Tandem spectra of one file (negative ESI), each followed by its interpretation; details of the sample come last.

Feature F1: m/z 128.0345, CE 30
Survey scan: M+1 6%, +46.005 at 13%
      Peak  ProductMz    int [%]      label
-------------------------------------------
         1    82.0289       1.85  C4H4NO-
         2    84.0446       0.66  C4H6NO-
         3   110.0429       0.85
         4   128.0346     100.00 C5H6NO3- (precursor)
Annotation?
Ion formula C5H6NO3-; adduct and structure open. Confidence 0.92. Retention time: 10.7 min.

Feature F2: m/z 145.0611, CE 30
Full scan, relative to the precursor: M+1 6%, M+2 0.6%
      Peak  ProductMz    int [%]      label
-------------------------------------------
         1    58.0288       2.05
         2    61.0661       1.33
         3    74.0237       7.18 C2H4NO2-
         4    82.0289       1.86
         5    84.0445      14.72  C4H6NO-
         6    86.0239       2.66
         7    87.9832       1.28
         8    91.0515       1.65
         9    97.0398       1.54
        10   101.0712       9.34 C4H9N2O-
        11   107.0241       1.60
        12   109.0399      33.72 C5H5N2O-
        13   125.0348       5.17
        14   127.0505      89.60 C5H7N2O2-
        15   128.0345      29.25 C5H6NO3-
        16   128.8870       1.33
        17   138.1452       1.30
        18   145.0612     100.00 C5H9N2O3- (precursor)
What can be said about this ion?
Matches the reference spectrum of Glutamine. Formula C5H10N2O3, ion [M-H]-, structure NC(CCC(N)=O)C(=O)O. Alternative with the same formula: Ala-gly (CC(N)C(=O)NCC(=O)O). Retention time: 10.7 min.

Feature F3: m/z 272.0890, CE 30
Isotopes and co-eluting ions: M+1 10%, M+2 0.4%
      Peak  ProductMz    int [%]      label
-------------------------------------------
         1    58.0288       3.95
         2    74.0238      14.99 C2H4NO2-
         3    86.0238       8.18 C3H4NO2-
         4    87.0555       1.66
         5    97.0400       1.04
         6    99.0555      13.37 C4H7N2O-
         7   101.0713       1.35
         8   111.0557       1.01
         9   128.0346      47.46 C5H6NO3-
        10   135.0556       1.69
        11   141.0665       2.64
        12   142.9342       1.55
        13   143.0456     100.00 C5H7N2O3-
        14   145.0612       2.85
        15   146.0453       5.61 C5H8NO4-
        16   153.0665       2.63
        17   155.0821       1.39
        18   166.0981       5.11 C8H12N3O-
        19   167.0459       3.74
        20   167.0822       1.93
        21   179.0459      12.48 C8H7N2O3-
        22   181.0615       3.51
        23   184.1088       1.91
        24   185.0567       1.81
        25   192.0776       1.56
        26   210.0883      14.37 C9H12N3O3-
        27   254.0785       3.70
        28   272.0894       2.62 C10H14N3O6- (precursor)
Identity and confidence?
Ion formula C10H14N3O6-; adduct and structure open. Confidence 1.00. Retention time: 10.7 min.

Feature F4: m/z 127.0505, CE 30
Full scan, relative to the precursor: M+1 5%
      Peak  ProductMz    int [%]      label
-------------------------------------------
         1    67.0292       2.16  C3H3N2-
         2    71.0241       0.56 C2H3N2O-
         3    74.0238       0.93 C2H4NO2-
         4    82.0289       2.96  C4H4NO-
         5    84.0445       3.21  C4H6NO-
         6    99.0555       1.55 C4H7N2O-
         7   109.0399      12.66 C5H5N2O-
         8   127.0505     100.00 C5H7N2O2- (precursor)
Identity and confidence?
Ion formula C5H7N2O2-; adduct and structure open. Confidence 1.00. Retention time: 10.7 min.

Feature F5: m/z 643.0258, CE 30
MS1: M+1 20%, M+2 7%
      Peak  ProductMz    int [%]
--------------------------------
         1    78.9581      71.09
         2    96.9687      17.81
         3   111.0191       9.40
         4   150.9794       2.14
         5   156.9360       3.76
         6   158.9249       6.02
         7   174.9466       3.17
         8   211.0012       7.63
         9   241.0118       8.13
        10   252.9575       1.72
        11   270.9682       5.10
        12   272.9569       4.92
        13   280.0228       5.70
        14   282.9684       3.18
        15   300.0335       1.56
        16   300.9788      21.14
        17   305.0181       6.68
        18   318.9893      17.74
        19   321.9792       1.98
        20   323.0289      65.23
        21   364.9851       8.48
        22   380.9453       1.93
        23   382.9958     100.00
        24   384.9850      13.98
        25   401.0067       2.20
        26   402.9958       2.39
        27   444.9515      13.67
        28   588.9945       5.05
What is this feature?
Not annotated. Retention time: 10.8 min.

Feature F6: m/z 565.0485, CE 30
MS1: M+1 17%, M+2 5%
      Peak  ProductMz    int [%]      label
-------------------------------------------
         1    78.9581      32.91     O3P-
         2    96.9687      18.01   H2O4P-
         3   111.0193       2.24 C4H3N2O2-
         4   138.9795       1.35
         5   150.9798       2.81 C3H4O5P-
         6   158.9247       4.65
         7   176.9357       1.65
         8   192.9909       1.18
         9   211.0013      10.15 C5H8O7P-
        10   226.7590       1.34
        11   241.0119      16.74
        12   272.9576       7.19
        13   280.0228       6.13
        14   305.0183       3.08
        15   320.9785       7.01
        16   323.0290     100.00 C7H17O10P2-
        17   384.9850      11.52 C14H11O9P2-
        18   402.9968       2.28
        19   565.0493       1.31 C15H23N2O17P2- (precursor)
Annotation?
[M-H]-, C15H24N2O17P2, O=c1ccn(C2OC(COP(=O)(O)OP(=O)(O)OC3OC(CO)C(O)C(O)C3O)C(O)C2O)c(=O)[nH]1, Uridine diphosphate glucose [level 2] Regioisomers cannot be ruled out by MS2. Retention time: 10.9 min.

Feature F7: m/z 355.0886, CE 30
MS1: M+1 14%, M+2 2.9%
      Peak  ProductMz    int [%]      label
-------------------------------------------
         1    59.0128       9.56  C2H3O2-
         2    71.0129      10.14  C3H3O2-
         3    72.9921       1.59   C2HO3-
         4    73.0286       1.14  C3H5O2-
         5    75.0078      15.47  C2H3O3-
         6    85.0286       6.86  C4H5O2-
         7    87.0079       3.21  C3H3O3-
         8    89.0235       8.72  C3H5O3-
         9    95.0130       1.70  C5H3O2-
        10    99.0079       3.84  C4H3O3-
        11   101.0235       5.15  C4H5O3-
        12   103.0029       1.79
        13   113.0236      30.59  C5H5O3-
        14   115.0029       1.30
        15   117.0184       2.14  C4H5O4-
        16   119.0342       3.97  C4H7O4-
        17   129.0187       0.92  C5H5O4-
        18   131.0342       1.53  C5H7O4-
        19   143.0342       0.59  C6H7O4-
        20   157.0136       1.56  C6H5O5-
        21   161.0448       1.06  C6H9O5-
        22   175.0244       7.10  C6H7O6-
        23   179.0557       0.70 C6H11O6-
        24   193.0350       4.90  C6H9O7-
        25   295.0676       1.48
        26   337.0787       0.53
        27   355.0887     100.00 C12H19O12- (precursor)
Identity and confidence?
Level 3: related to the [M-H]- ion of Lactobionic acid, O=C(O)C(O)C(O)C(OC1OC(CO)C(O)C(O)C1O)C(O)CO, with -H2 (-2.0157 Da). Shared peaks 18, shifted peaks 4. That gives C12H20O12 ([M-H]-). Treat the relationship as a lead only. Retention time: 10.9 min.

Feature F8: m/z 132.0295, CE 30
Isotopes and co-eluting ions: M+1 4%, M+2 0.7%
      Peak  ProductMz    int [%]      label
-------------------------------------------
         1    71.0129      25.34  C3H3O2-
         2    72.9921       2.24
         3    78.9514       1.17
         4    81.0182       1.30
         5    88.0395     100.00 C3H6NO2-
         6    89.0236       2.32
         7   114.0190       7.30 C4H4NO3-
         8   115.0030      72.31  C4H3O4-
         9   117.9347       1.29
        10   132.0297      70.17 C4H6NO4- (precursor)
Best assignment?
Best structure, with high confidence: Aspartic acid, NC(CC(=O)O)C(=O)O (C4H7NO4, [M-H]-). Confidence 0.97. Retention time: 10.9 min.
Chance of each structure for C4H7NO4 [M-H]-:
- Aspartic acid, NC(CC(=O)O)C(=O)O: 0.97
- none of these: 0.03

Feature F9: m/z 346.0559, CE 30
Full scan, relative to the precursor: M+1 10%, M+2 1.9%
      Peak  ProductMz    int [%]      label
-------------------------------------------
         1    78.9581     100.00     O3P-
         2    96.9687      33.45   H2O4P-
         3   134.0464       8.69  C5H4N5-
         4   138.9793       1.83 C2H4O5P-
         5   150.9795       4.68 C3H4O5P-
         6   192.9902       2.69
         7   211.0011       5.87
         8   346.0561      30.25 C10H13N5O7P- (precursor)
Annotation?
C10H14N5O7P, seen as [M-H]-. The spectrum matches adenosine 5'-monophosphate, Nc1ncnc2c1ncn2C1OC(COP(=O)(O)O)C(O)C1O (MSI level 2). The spectrum does not separate it from 3'-AMP (Nc1ncnc2c1ncn2C1OC(CO)C(OP(=O)(O)O)C1O). Retention time: 10.9 min.

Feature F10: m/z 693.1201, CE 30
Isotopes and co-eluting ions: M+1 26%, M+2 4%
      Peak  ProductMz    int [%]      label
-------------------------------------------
         1    78.9581      42.55     O3P-
         2    96.9687      12.05   H2O4P-
         3   134.0463       1.69
         4   150.9794       1.90
         5   211.0012       4.81
         6   346.0561     100.00
Annotation?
Ion formula C20H27N10O14P2-; adduct and structure open. Confidence 0.98. Retention time: 11.0 min.

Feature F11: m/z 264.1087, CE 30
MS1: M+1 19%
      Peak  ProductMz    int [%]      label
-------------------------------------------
         1    59.0128     100.00  C2H3O2-
         2    71.0128      38.16  C3H3O2-
         3    73.0285       5.95  C3H5O2-
         4    85.0285       6.22  C4H5O2-
         5    89.0235      73.63  C3H5O3-
         6    96.9591       3.05
         7    97.0298       2.63
         8   100.0394       8.20 C4H6NO2-
         9   101.0236      23.45  C4H5O3-
        10   103.0390      11.27  C4H7O3-
        11   104.0293       2.81
        12   119.0341       9.07  C4H7O4-
        13   121.0963       2.82
        14   127.0392       8.72  C6H7O3-
        15   145.0498       6.61  C6H9O4-
        16   163.0606       7.94 C6H11O5-
        17   166.0685       2.88
        18   185.0622       3.96
        19   189.0106       2.92
        20   264.1089       7.98 C10H18NO7- (precursor)
Which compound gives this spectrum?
Ion formula C10H18NO7-; adduct and structure open. Confidence 0.99. Retention time: 11.0 min.

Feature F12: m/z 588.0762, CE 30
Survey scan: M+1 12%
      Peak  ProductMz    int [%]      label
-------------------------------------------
         1    78.9581     100.00     O3P-
         2    96.9687       6.16
         3   150.0415      44.34 C5H4N5O-
         4   158.1725       2.93
         5   158.9248      71.97
         6   176.9362       4.67
         7   210.9381       2.82
         8   211.0012      12.22
         9   253.0404       2.93
        10   265.1984       2.96
        11   272.9575      24.10
        12   290.9696       3.59
        13   304.9836      41.55
        14   344.0166       4.88
        15   344.0403      94.48
        16   362.0511      40.36
        17   424.0070      88.57 C15H12N3O8P2-
        18   442.0177      95.36 C15H14N3O9P2-
        19   490.0962       3.11
        20   588.0768       8.48 C16H24N5O15P2- (precursor)
Identity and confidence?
C16H25N5O15P2, seen as [M-H]-. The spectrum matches GDP-L-fucose, CC1OC(OP(=O)(O)OP(=O)(O)OCC2OC(n3cnc4c(=O)[nH]c(N)nc43)C(O)C2O)C(O)C(O)C1O (MSI level 2). No standard was run, so an isomer is possible. Retention time: 11.1 min.

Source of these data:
Organism: Mus musculus
Mass spectrometer: Thermo Q Exactive HF-X Orbitrap
Preparation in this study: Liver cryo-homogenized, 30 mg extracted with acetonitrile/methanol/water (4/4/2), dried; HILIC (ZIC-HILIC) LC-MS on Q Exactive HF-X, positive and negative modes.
Treatment: fed (control)
Extract: acetonitrile/methanol/water 4/4/2
Genotype: wild type
Method: HILIC negative mode
Material: Liver
Data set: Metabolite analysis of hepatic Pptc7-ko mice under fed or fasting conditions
